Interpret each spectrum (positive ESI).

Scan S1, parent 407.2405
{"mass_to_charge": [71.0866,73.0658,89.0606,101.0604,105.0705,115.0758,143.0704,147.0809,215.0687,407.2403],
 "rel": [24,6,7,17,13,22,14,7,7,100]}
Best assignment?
Ion C21H36NaO6+, likely [M+Na]+ of C21H36O6; structure open. It comes off at 13.3 min.
Assigned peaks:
  71.0866 = C5H11+
  73.0658 = C4H9O+
  101.0604 = C5H9O2+
  105.0705 = C8H9+
  115.0758 = C6H11O2+
  147.0809 = C10H11O+
  407.2403 = C21H36NaO6+ (precursor)

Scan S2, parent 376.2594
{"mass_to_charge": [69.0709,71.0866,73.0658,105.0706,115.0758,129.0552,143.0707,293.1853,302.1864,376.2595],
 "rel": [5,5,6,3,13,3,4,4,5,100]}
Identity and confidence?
Best ion formula, uncertain: C21H34N3O3+. It comes off at 13.4 min.
Assigned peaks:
  69.0709 = C5H9+
  71.0866 = C5H11+
  73.0658 = C4H9O+
  105.0706 = C8H9+
  115.0758 = C6H11O2+
  129.0552 = C6H9O3+
  293.1853 = C16H25N2O3+ (C5H9N lost)
  302.1864 = C17H24N3O2+ (C4H10O lost)
  376.2595 = C21H34N3O3+ (precursor)

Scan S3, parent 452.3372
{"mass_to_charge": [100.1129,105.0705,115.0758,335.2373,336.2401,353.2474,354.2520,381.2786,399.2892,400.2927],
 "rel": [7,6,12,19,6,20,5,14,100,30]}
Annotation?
Ion C26H46NO5+, likely [M+NH4]+ of C26H42O5; structure open. It comes off at 13.4 min.
Assigned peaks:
  105.0705 = C8H9+
  115.0758 = C6H11O2+
  335.2373 = C24H31O+
  353.2474 = C24H33O2+ (C2H13NO3 lost)
  381.2786 = C26H37O2+ (H9NO3 lost)
  399.2892 = C26H39O3+ (2 H2O + NH3 lost)

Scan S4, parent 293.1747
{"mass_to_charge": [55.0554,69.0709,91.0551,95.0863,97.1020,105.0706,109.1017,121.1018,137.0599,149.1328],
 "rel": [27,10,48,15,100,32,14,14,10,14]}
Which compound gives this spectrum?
Ion C17H25O4+, likely [M+H]+ of C17H24O4; structure open. It comes off at 13.4 min.
Assigned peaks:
  55.0554 = C4H7+
  69.0709 = C5H9+
  91.0551 = C7H7+
  95.0863 = C7H11+
  97.1020 = C7H13+
  105.0706 = C8H9+
  109.1017 = C8H13+
  121.1018 = C9H13+
  137.0599 = C8H9O2+
  149.1328 = C11H17+

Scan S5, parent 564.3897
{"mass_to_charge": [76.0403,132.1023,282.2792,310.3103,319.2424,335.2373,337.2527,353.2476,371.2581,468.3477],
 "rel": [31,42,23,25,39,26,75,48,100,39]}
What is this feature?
Ion C32H54NO7+, likely [M+H]+ of C32H53NO7; structure open. It comes off at 13.4 min.
Assigned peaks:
  76.0403 = C2H6NO2+
  132.1023 = C6H14NO2+
  282.2792 = C18H36NO+
  310.3103 = C20H40NO+
  371.2581 = C24H35O3+
  468.3477 = C30H46NO3+ (C2H8O4 lost)

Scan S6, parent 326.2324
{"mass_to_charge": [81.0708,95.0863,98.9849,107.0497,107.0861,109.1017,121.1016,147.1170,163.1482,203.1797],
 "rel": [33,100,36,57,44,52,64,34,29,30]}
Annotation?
Ion C18H32NO4+, likely [M+NH4]+ of C18H28O4; structure open. It comes off at 13.5 min.
Assigned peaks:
  81.0708 = C6H9+
  95.0863 = C7H11+
  107.0497 = C7H7O+
  107.0861 = C8H11+
  109.1017 = C8H13+
  121.1016 = C9H13+
  147.1170 = C11H15+
  163.1482 = C12H19+
  203.1797 = C15H23+

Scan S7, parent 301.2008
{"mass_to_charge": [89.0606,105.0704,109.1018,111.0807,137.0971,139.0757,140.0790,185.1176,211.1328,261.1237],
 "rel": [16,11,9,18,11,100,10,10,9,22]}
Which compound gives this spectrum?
Ion formula C16H29O5+; adduct and structure open. It comes off at 13.5 min.
Assigned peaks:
  89.0606 = C4H9O2+
  105.0704 = C8H9+
  109.1018 = C8H13+
  111.0807 = C7H11O+
  137.0971 = C9H13O+
  139.0757 = C8H11O2+
  185.1176 = C10H17O3+
  211.1328 = C12H19O3+ (C4H10O2 lost)

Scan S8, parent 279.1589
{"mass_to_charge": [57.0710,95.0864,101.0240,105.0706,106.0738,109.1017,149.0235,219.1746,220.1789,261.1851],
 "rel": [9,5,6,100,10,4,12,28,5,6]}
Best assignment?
Ion C16H23O4+, likely [M+H]+ of C16H22O4; structure open. It comes off at 13.5 min.
Assigned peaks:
  57.0710 = C4H9+
  95.0864 = C7H11+
  101.0240 = C4H5O3+
  105.0706 = C8H9+
  109.1017 = C8H13+
  149.0235 = C8H5O3+
Chance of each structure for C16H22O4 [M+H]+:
  1-O-butyl 4-O-(2-phenylethyl) butanedioate, CCCCOC(=O)CCC(=O)OCCc1ccccc1: 0.26
  4-O-(2-methylpropyl) 1-O-(2-phenylethyl) butanedioate, CC(C)COC(=O)CCC(=O)OCCc1ccccc1: 0.11
  Oxalic acid, isohexyl 2-phenylethyl ester, CC(C)CCCOC(=O)C(=O)OCCc1ccccc1: 0.06
  something else: 0.57

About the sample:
Organism: Fusarium fujikuroi
Acquired on: Q Exactive
Run details: material: culture extract; medium: high-nitrogen ICI medium (60 mM NH4NO3); treatment: conditioned medium of R. solanacearum ΔrmyA mutant (no ralsolamycin)
Dataset: Fusarium
Tags: Co-Culture 10% ICI 100% ICI
Accession: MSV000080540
